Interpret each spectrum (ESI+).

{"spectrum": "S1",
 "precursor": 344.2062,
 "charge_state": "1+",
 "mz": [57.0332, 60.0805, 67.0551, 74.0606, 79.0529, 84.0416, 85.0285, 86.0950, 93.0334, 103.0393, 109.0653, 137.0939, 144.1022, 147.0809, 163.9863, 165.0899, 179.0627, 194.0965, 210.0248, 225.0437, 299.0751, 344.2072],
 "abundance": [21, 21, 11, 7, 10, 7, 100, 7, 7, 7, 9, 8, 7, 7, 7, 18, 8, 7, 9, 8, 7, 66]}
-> Lipid: CAR 10:2;O2 (C17H29NO6, [M+H]+).
Assigned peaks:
- 57.0332 = C3H5O+
- 60.0805 = C3H10N+
- 74.0606 = C3H8NO+
- 85.0285 = C4H5O2+
- 93.0334 = C6H5O+
- 103.0393 = C4H7O3+
- 109.0653 = C7H9O+
- 144.1022 = C7H14NO2+
- 147.0809 = C10H11O+
- 165.0899 = C10H13O2+
- 344.2072 = precursor

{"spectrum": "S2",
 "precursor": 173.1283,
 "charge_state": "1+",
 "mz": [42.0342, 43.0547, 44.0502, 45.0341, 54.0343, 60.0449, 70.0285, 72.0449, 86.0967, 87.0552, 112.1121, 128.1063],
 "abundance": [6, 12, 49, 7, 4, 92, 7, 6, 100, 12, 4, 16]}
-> Composition C8H17N2O2+; not identified further. (p = 0.95).
Assigned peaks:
- 42.0342 = C2H4N+
- 43.0547 = C3H7+
- 44.0502 = C2H6N+
- 45.0341 = C2H5O+
- 54.0343 = C3H4N+
- 60.0449 = C2H6NO+
- 70.0285 = C3H4NO+
- 72.0449 = C3H6NO+
- 86.0967 = C5H12N+
- 87.0552 = C3H7N2O+
- 112.1121 = C7H14N+
- 128.1063 = C7H14NO+

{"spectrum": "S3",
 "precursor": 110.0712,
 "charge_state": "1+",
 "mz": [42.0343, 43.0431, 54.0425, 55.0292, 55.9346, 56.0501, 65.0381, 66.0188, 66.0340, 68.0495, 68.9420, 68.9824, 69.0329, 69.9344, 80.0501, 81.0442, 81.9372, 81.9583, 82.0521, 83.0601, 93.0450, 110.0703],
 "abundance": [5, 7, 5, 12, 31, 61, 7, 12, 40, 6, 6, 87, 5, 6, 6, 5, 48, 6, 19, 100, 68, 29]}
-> Likely formula C5H7N3 ([M+H]+, ion C5H8N3+). (p = 0.94).
Ranked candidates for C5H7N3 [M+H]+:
- 2-(1H-imidazol-5-yl)ethenamine, NC=Cc1cnc[nH]1 0.13
- 3,4-diaminopyridine, N=c1cc[nH]cc1N 0.05
- something else 0.82
Assigned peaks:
- 42.0343 = C2H4N+
- 55.0292 = C2H3N2+
- 56.0501 = C3H6N+
- 66.0340 = C4H4N+
- 68.0495 = C4H6N+
- 81.0442 = C4H5N2+
- 83.0601 = C4H7N2+
- 93.0450 = C5H5N2+

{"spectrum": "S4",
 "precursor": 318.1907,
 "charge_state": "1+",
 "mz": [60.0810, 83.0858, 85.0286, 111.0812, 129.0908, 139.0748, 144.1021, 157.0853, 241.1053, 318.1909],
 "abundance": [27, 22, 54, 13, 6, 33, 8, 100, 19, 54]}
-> Fragments are those of a acylcarnitine. Mass fits CAR 8:1;O2, C15H27NO6, as [M+H]+.
Assigned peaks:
- 60.0810 = C3H10N+
- 83.0858 = C6H11+
- 85.0286 = C4H5O2+
- 129.0908 = C7H13O2+
- 139.0748 = C8H11O2+
- 144.1021 = C7H14NO2+
- 157.0853 = C8H13O3+
- 241.1053 = C12H17O5+
- 318.1909 = precursor

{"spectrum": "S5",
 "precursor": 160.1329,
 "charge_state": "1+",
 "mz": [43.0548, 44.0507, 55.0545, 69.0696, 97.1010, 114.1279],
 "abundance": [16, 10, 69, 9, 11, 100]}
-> Composition C8H18NO2+; not identified further. Class: Carboxylic acids and derivatives. (p = 1.00).
Assigned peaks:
- 43.0548 = C3H7+
- 55.0545 = C4H7+
- 69.0696 = C5H9+
- 97.1010 = C7H13+
- 114.1279 = C7H16N+

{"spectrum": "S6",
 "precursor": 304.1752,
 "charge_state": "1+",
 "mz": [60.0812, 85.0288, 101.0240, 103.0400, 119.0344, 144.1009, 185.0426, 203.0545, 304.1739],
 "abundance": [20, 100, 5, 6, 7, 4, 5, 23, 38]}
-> Lipid: CAR 7:1;O2 (C14H25NO6, [M+H]+).
Assigned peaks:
- 60.0812 = C3H10N+
- 85.0288 = C4H5O2+
- 101.0240 = C4H5O3+
- 119.0344 = C4H7O4+
- 144.1009 = C7H14NO2+
- 203.0545 = C8H11O6+
- 304.1739 = precursor

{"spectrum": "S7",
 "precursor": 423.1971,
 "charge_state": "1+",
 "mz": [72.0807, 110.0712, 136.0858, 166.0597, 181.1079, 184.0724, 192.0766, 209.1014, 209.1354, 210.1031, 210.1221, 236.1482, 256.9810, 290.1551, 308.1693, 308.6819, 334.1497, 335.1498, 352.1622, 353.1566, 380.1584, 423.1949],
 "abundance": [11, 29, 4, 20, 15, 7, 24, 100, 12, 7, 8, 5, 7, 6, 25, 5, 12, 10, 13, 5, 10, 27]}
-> No annotation.

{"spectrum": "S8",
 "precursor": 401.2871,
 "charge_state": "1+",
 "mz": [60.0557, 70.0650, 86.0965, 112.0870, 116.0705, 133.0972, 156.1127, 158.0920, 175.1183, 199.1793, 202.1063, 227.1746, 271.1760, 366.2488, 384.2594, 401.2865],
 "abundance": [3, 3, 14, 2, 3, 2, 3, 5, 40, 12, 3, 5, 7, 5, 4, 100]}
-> isoleucylleucylarginine, CCC(C)C(N)C(=O)NC(CC(C)C)C(=O)NC(CCCN=C(N)N)C(=O)O or a close isomer (C18H36N6O4, [M+H]+). (p = 0.95).
Ranked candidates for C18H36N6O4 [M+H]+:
- leucylleucylarginine, CC(C)CC(N)C(=O)NC(CC(C)C)C(=O)NC(CCCN=C(N)N)C(=O)O 0.30
- isoleucylleucylarginine, CCC(C)C(N)C(=O)NC(CC(C)C)C(=O)NC(CCCN=C(N)N)C(=O)O 0.04
- leucylisoleucylarginine, CCC(C)C(NC(=O)C(N)CC(C)C)C(=O)NC(CCCN=C(N)N)C(=O)O 0.03
- something else 0.63
Assigned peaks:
- 70.0650 = C4H8N+
- 86.0965 = C5H12N+
- 112.0870 = C5H10N3+
- 116.0705 = C5H10NO2+
- 133.0972 = C5H13N2O2+
- 156.1127 = C7H14N3O+
- 158.0920 = C6H12N3O2+
- 175.1183 = C6H15N4O2+
- 199.1793 = C11H23N2O+
- 202.1063 = C9H16NO4+
- 227.1746 = C12H23N2O2+
- 271.1760 = C12H23N4O3+
- 366.2488 = C18H32N5O3+
- 384.2594 = C18H34N5O4+
- 401.2865 = precursor

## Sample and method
Source: Homo sapiens
Instrument: 6545 Q-TOF LC/MS
Project: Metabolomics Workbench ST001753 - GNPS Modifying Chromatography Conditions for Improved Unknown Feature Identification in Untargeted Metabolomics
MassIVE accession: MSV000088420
